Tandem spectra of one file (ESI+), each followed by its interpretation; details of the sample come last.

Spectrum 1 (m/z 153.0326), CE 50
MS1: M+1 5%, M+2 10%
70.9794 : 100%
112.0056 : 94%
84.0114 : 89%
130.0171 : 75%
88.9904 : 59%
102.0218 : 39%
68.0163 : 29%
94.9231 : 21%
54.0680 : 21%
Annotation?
No annotation. Elutes at 999 s.

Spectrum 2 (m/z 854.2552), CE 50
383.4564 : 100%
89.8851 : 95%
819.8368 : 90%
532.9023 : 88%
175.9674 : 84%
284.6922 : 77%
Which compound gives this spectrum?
Not annotated. Elutes at 1003 s.

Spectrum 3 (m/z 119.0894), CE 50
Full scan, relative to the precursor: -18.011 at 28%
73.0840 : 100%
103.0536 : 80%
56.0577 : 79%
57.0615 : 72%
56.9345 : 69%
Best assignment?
Unassigned. Elutes at 1007 s.

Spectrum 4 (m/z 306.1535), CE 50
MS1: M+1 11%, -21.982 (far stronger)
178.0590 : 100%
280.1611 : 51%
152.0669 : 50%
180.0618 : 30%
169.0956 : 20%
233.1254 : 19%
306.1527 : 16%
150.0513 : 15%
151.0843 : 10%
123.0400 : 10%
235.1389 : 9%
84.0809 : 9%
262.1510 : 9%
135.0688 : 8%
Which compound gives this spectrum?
C12H21N5NaO3+; most likely C12H21N5O3 as [M+Na]+. No structure assigned. Elutes at 1019 s.
Possible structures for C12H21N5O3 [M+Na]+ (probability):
lysylhistidine, NCCCCC(N)C(=O)NC(Cc1cnc[nH]1)C(=O)O (0.28)
Histidinyl-Lysine, NCCCCC(NC(=O)C(N)Cc1c[nH]cn1)C(=O)O (0.06)
something else (0.66)
Fragment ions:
84.0809: C5H10N+
151.0843: C6H12N2NaO+
178.0590: C6H9N3NaO2+
233.1254: C11H18N2NaO2+ (CH3N3O lost)
306.1527: C12H21N5NaO3+ precursor

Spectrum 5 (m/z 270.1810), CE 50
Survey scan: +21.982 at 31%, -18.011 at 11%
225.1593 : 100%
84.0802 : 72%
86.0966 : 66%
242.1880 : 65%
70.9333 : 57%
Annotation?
Ion formula C13H24N3O3+; adduct and structure open. Class: Carboxylic acids and derivatives. Elutes at 1043 s.
Fragment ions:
84.0802: C5H10N+
86.0966: C5H12N+
225.1593: C12H21N2O2+ (CH3NO lost)

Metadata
Organism: Escherichia coli
MS platform: Thermo Orbitrap Exploris 240
This injection: strain: clinical isolate; material: culture supernatant; dose: 4x MIC; time: 0 h
Study: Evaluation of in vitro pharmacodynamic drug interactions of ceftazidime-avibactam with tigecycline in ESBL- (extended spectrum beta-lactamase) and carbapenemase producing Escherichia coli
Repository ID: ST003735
